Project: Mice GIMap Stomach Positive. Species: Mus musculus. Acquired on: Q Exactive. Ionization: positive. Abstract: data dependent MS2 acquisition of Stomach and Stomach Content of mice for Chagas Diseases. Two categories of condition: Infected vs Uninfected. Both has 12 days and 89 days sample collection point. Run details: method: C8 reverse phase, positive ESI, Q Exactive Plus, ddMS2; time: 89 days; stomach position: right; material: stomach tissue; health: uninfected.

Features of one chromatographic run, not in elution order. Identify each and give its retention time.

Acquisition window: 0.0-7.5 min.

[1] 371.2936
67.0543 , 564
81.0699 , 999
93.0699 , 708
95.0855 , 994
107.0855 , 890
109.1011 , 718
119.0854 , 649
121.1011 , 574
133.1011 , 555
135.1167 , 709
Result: Composition C25H39O2+; not identified further. Class: Steroids and steroid derivatives. RT = 3.1 min.
Peak formulas, by exact mass: 135.1167: C10H15+ | 133.1011: C10H13+ | 121.1011: C9H13+ | 119.0854: C9H11+ | 109.1011: C8H13+ | 107.0855: C8H11+ | 95.0855: C7H11+ | 93.0699: C7H9+ | 81.0699: C6H9+ | 67.0543: C5H7+

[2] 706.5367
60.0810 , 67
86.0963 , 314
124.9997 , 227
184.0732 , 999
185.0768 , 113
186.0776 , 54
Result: PC 30:0, C38H76NO8P, [M+H]+; phosphatidylcholine by its class-specific fragments. Sum composition; the individual chains are not resolved. RT = 3.9 min.
Peak formulas, by exact mass: 184.0732: C5H15NO4P+ | 124.9997: C2H6O4P+ | 86.0963: C5H12N+ | 60.0810: C3H10N+

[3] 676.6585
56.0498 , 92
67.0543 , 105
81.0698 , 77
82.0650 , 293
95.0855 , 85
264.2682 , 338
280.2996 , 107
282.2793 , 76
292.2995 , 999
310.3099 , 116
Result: [M+H]+ of Cer 44:2;O2, C44H85NO3 (rule-based lipid annotation). Only the total of carbons and double bonds is known. RT = 5.5 min.
Peak formulas, by exact mass: 310.3099: C20H40NO+ | 292.2995: C20H38N+ | 282.2793: C18H36NO+ | 280.2996: C19H38N+ | 264.2682: C18H34N+ | 95.0855: C7H11+ | 82.0650: C5H8N+ | 81.0698: C6H9+ | 67.0543: C5H7+ | 56.0498: C3H6N+

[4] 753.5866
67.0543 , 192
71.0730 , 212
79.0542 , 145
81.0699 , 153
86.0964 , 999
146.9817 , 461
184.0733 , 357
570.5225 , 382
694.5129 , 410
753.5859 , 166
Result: Composition C41H83N2NaO6P+; not identified further. Class: Sphingolipids. RT = 5.6 min.
Peak formulas, by exact mass: 753.5859: precursor | 694.5129: C38H74NNaO6P+ (loss of C3H9N) | 146.9817: C2H5NaO4P+ | 86.0964: C5H12N+ | 81.0699: C6H9+ | 79.0542: C6H7+ | 67.0543: C5H7+

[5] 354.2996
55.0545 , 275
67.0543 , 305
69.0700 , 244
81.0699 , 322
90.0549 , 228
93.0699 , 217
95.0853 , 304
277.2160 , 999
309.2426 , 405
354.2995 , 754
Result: Composition C21H40NO3+; not identified further. RT = 3.2 min.
Peak formulas, by exact mass: 354.2995: precursor | 309.2426: C19H33O3+ (loss of C2H7N) | 277.2160: C18H29O2+ (loss of C3H11NO) | 95.0853: C7H11+ | 93.0699: C7H9+ | 81.0699: C6H9+ | 69.0700: C5H9+ | 67.0543: C5H7+ | 55.0545: C4H7+

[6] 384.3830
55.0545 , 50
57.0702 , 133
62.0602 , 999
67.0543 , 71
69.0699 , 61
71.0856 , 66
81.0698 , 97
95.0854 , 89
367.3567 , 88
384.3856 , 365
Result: N-acylethanolamine; NAE 22:0; C24H49NO2; [M+H]+. The spectrum gives chain length, not branching or attachment site. RT = 3.6 min.
Peak formulas, by exact mass: 384.3856: precursor | 367.3567: C24H47O2+ (loss of NH3) | 95.0854: C7H11+ | 81.0698: C6H9+ | 71.0856: C5H11+ | 69.0699: C5H9+ | 67.0543: C5H7+ | 62.0602: C2H8NO+ | 57.0702: C4H9+ | 55.0545: C4H7+

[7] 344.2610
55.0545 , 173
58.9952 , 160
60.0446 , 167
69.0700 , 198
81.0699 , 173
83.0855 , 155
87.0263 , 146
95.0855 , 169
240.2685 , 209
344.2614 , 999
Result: Formula C19H37NO2S ([M+H]+), rings plus double bonds: 2. No structure assigned. RT = 3.2 min.
Peak formulas, by exact mass: 344.2614: precursor | 240.2685: C16H34N+ | 95.0855: C7H11+ | 87.0263: C4H7S+ | 83.0855: C6H11+ | 81.0699: C6H9+ | 69.0700: C5H9+ | 60.0446: C2H6NO+ | 58.9952: C2H3S+ | 55.0545: C4H7+

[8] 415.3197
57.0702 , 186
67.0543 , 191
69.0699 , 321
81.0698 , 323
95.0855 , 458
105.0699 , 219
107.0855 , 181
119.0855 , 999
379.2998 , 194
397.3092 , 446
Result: Composition C27H43O3+; not identified further. RT = 3.4 min.
Peak formulas, by exact mass: 397.3092: C27H41O2+ (loss of H2O) | 379.2998: C27H39O+ (loss of 2 H2O) | 119.0855: C9H11+ | 107.0855: C8H11+ | 105.0699: C8H9+ | 95.0855: C7H11+ | 81.0698: C6H9+ | 69.0699: C5H9+ | 67.0543: C5H7+ | 57.0702: C4H9+
Chance of each structure: 5alpha,9alpha-epidioxy-cholesta-6,8(14)-dien-3beta-ol, CC(C)CCCC(C)C1CCC2=C3C=CC45CC(O)CCC4(C)C3(CCC21C)OO5 as [M+H]+, p=0.07 | CCCCCCCCCCCCC1CCCC2(C=C(CO)C3CC(=O)C(C)=CC3O2)O1 as [M+H-H2O]+, p=0.05 | none of these, p=0.88

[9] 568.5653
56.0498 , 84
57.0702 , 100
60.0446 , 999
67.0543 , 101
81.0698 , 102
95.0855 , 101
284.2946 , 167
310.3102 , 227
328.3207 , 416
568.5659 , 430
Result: Tentative composition C36H74NO3+. RT = 3.6 min.
Peak formulas, by exact mass: 568.5659: precursor | 328.3207: C20H42NO2+ | 310.3102: C20H40NO+ | 284.2946: C18H38NO+ | 95.0855: C7H11+ | 81.0698: C6H9+ | 67.0543: C5H7+ | 60.0446: C2H6NO+ | 57.0702: C4H9+ | 56.0498: C3H6N+

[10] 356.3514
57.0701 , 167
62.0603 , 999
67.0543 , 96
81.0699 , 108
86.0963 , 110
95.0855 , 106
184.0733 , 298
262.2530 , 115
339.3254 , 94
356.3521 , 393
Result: NAE 20:0, C22H45NO2, [M+H]+; N-acylethanolamine by its class-specific fragments. The spectrum gives chain length, not branching or attachment site. RT = 3.5 min.
Peak formulas, by exact mass: 356.3521: precursor | 339.3254: C22H43O2+ (loss of NH3) | 95.0855: C7H11+ | 81.0699: C6H9+ | 67.0543: C5H7+ | 62.0603: C2H8NO+ | 57.0701: C4H9+

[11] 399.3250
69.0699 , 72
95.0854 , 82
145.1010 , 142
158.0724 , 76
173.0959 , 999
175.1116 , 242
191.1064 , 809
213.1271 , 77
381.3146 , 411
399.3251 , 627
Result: Ion C27H43O2+, likely [M+H]+ of C27H42O2; structure open. Class: Steroids and steroid derivatives. RT = 3.3 min.
Peak formulas, by exact mass: 399.3251: precursor | 381.3146: C27H41O+ (loss of H2O) | 213.1271: C15H17O+ | 191.1064: C12H15O2+ | 175.1116: C12H15O+ | 173.0959: C12H13O+ | 145.1010: C11H13+ | 95.0854: C7H11+ | 69.0699: C5H9+
Chance of each structure for C27H42O2 [M+H]+: CC(C)CCCC(C)C1CCC2C3=C(CCC21C)C1(C)CCC(O)CC1=CC3=O, p=0.44 | CC1=C(C=CC2=CCCC3(C)C2CCC3C(C)CCCC(C)C)CC(O)CC1=O, p=0.07 | none of these, p=0.49

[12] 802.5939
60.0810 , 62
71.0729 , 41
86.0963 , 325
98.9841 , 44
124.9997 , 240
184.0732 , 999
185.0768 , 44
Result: Lipid PC 36:2;O (C44H84NO9P, [M+H]+); chains and positions are not fixed. RT = 3.5 min.
Peak formulas, by exact mass: 184.0732: C5H15NO4P+ | 124.9997: C2H6O4P+ | 98.9841: H4O4P+ | 86.0963: C5H12N+ | 60.0810: C3H10N+

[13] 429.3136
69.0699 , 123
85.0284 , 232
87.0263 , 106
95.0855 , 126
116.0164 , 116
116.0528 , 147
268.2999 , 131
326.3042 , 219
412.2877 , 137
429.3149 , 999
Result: Ion C23H45N2O3S+, likely [M+H]+ of C23H44N2O3S; structure open. RT = 3.4 min.
Peak formulas, by exact mass: 429.3149: precursor | 412.2877: C23H42NO3S+ (loss of NH3) | 326.3042: C20H40NO2+ | 268.2999: C18H38N+ | 116.0528: C5H10NS+ | 116.0164: C4H6NOS+ | 95.0855: C7H11+ | 87.0263: C4H7S+ | 85.0284: C4H5O2+ | 69.0699: C5H9+
Chance of each structure for C23H44N2O3S [M+H]+: CCCCCCCCCCCCCCCCCC1NC(C(=O)NCC(=O)O)CS1 (in silico), p=0.17 | none of these, p=0.83

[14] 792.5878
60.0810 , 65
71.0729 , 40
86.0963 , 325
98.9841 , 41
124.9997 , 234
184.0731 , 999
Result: [M+H]+ of PC O-38:6, C46H82NO7P (rule-based lipid annotation). RT = 3.3 min.
Peak formulas, by exact mass: 184.0731: C5H15NO4P+ | 124.9997: C2H6O4P+ | 98.9841: H4O4P+ | 86.0963: C5H12N+ | 60.0810: C3H10N+

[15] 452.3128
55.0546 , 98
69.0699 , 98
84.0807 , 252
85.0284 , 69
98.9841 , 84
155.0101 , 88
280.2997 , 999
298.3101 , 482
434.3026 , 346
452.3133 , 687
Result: Lipid LPE O-17:1 (C22H46NO6P, [M+H]+); chains and positions are not fixed. RT = 3.2 min.
Peak formulas, by exact mass: 452.3133: precursor | 434.3026: C22H45NO5P+ (loss of H2O) | 298.3101: C19H40NO+ | 280.2997: C19H38N+ | 155.0101: C3H8O5P+ | 98.9841: H4O4P+ | 85.0284: C4H5O2+ | 84.0807: C5H10N+ | 69.0699: C5H9+ | 55.0546: C4H7+

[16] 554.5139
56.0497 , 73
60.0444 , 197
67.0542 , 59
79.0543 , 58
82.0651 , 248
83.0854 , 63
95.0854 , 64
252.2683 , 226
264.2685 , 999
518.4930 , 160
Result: Composition C34H68NO4+; not identified further. Class: Sphingolipids. RT = 5.5 min.
Peak formulas, by exact mass: 518.4930: C34H64NO2+ (loss of 2 H2O) | 264.2685: C18H34N+ | 252.2683: C17H34N+ | 95.0854: C7H11+ | 83.0854: C6H11+ | 82.0651: C5H8N+ | 79.0543: C6H7+ | 67.0542: C5H7+ | 60.0444: C2H6NO+ | 56.0497: C3H6N+

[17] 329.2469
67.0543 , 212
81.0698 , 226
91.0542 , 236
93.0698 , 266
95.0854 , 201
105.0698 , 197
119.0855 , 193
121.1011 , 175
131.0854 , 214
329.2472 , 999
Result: Composition C22H33O2+; not identified further. Class: Fatty Acyls. RT = 3.3 min.
Peak formulas, by exact mass: 329.2472: precursor | 131.0854: C10H11+ | 121.1011: C9H13+ | 119.0855: C9H11+ | 105.0698: C8H9+ | 95.0854: C7H11+ | 93.0698: C7H9+ | 91.0542: C7H7+ | 81.0698: C6H9+ | 67.0543: C5H7+

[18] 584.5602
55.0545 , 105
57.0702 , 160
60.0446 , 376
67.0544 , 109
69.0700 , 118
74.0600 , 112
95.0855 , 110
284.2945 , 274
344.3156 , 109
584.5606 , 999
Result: Tentative composition C36H74NO4+. RT = 3.5 min.
Peak formulas, by exact mass: 584.5606: precursor | 344.3156: C20H42NO3+ | 284.2945: C18H38NO+ | 95.0855: C7H11+ | 74.0600: C3H8NO+ | 69.0700: C5H9+ | 67.0544: C5H7+ | 60.0446: C2H6NO+ | 57.0702: C4H9+ | 55.0545: C4H7+

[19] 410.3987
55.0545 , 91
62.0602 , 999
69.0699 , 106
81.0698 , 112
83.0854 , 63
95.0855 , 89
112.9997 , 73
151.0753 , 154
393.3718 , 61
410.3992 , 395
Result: NAE 24:1, C26H51NO2, [M+H]+; N-acylethanolamine by its class-specific fragments. Double-bond position and branching are not determined. RT = 3.6 min.
Peak formulas, by exact mass: 410.3992: precursor | 393.3718: C26H49O2+ (loss of NH3) | 95.0855: C7H11+ | 83.0854: C6H11+ | 81.0698: C6H9+ | 69.0699: C5H9+ | 62.0602: C2H8NO+ | 55.0545: C4H7+

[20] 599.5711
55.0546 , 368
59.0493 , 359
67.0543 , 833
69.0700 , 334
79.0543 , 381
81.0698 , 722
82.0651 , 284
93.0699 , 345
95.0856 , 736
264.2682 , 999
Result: Ion C36H75N2O4+, likely [M+NH4]+ of C36H71NO4; structure open. RT = 3.9 min.
Peak formulas, by exact mass: 264.2682: C18H34N+ | 95.0856: C7H11+ | 93.0699: C7H9+ | 82.0651: C5H8N+ | 81.0698: C6H9+ | 79.0543: C6H7+ | 69.0700: C5H9+ | 67.0543: C5H7+ | 59.0493: C3H7O+ | 55.0546: C4H7+

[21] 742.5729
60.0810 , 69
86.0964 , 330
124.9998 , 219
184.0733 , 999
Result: Level 3: PC O-34:3 | C42H80NO7P | [M+H]+. Only the total of carbons and double bonds is known. RT = 3.6 min.
Peak formulas, by exact mass: 184.0733: C5H15NO4P+ | 124.9998: C2H6O4P+ | 86.0964: C5H12N+ | 60.0810: C3H10N+

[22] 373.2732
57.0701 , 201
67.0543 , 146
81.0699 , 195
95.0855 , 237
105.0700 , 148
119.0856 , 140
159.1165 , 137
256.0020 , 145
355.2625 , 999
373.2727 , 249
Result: Precursor ion composition C24H37O3+; no structure assigned. RT = 5.9 min.
Peak formulas, by exact mass: 373.2727: precursor | 355.2625: C24H35O2+ (loss of H2O) | 159.1165: C12H15+ | 119.0856: C9H11+ | 105.0700: C8H9+ | 95.0855: C7H11+ | 81.0699: C6H9+ | 67.0543: C5H7+ | 57.0701: C4H9+

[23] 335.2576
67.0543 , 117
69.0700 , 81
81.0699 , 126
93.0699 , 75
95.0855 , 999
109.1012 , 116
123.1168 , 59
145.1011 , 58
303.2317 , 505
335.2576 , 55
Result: Ion C21H35O3+, likely [M+H]+ of C21H34O3; structure open. RT = 3.4 min.
Peak formulas, by exact mass: 335.2576: precursor | 303.2317: C20H31O2+ (loss of CH4O) | 145.1011: C11H13+ | 123.1168: C9H15+ | 109.1012: C8H13+ | 95.0855: C7H11+ | 93.0699: C7H9+ | 81.0699: C6H9+ | 69.0700: C5H9+ | 67.0543: C5H7+
Chance of each structure for C21H34O3 [M+H]+: COC12CCC3(C)C(CCC3C(C)CCCC(C)C)C1=CC(=O)O2 (in silico), p=0.12 | none of these, p=0.88

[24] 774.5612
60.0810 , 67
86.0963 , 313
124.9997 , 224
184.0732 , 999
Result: Composition C42H81NO9P+; not identified further. Class: Glycerophospholipids. RT = 4.0 min.
Peak formulas, by exact mass: 184.0732: C5H15NO4P+ | 124.9997: C2H6O4P+ | 86.0963: C5H12N+ | 60.0810: C3H10N+

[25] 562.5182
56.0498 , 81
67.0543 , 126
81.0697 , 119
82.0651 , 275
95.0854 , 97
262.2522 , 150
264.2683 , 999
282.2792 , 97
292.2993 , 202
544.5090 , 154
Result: [M+H]+ of Cer 18:1;O2/18:2, C36H67NO3 (rule-based lipid annotation). RT = 3.9 min.
Peak formulas, by exact mass: 544.5090: C36H66NO2+ (loss of H2O) | 292.2993: C20H38N+ | 282.2792: C18H36NO+ | 264.2683: C18H34N+ | 262.2522: C18H32N+ | 95.0854: C7H11+ | 82.0651: C5H8N+ | 81.0697: C6H9+ | 67.0543: C5H7+ | 56.0498: C3H6N+

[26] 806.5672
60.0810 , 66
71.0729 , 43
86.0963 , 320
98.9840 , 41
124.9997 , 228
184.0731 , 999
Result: Fragments are those of a phosphatidylcholine. Mass fits PC 38:6, C46H80NO8P, as [M+H]+. Only the total of carbons and double bonds is known. RT = 4.1 min.
Peak formulas, by exact mass: 184.0731: C5H15NO4P+ | 124.9997: C2H6O4P+ | 98.9840: H4O4P+ | 86.0963: C5H12N+ | 60.0810: C3H10N+

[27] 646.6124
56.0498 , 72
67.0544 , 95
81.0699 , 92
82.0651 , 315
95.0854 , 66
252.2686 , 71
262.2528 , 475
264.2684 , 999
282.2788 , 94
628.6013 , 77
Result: Fragments are those of a ceramide. Mass fits Cer 42:3;O2, C42H79NO3, as [M+H]+. RT = 4.7 min.
Peak formulas, by exact mass: 628.6013: C42H78NO2+ (loss of H2O) | 282.2788: C18H36NO+ | 264.2684: C18H34N+ | 262.2528: C18H32N+ | 252.2686: C17H34N+ | 95.0854: C7H11+ | 82.0651: C5H8N+ | 81.0699: C6H9+ | 67.0544: C5H7+ | 56.0498: C3H6N+
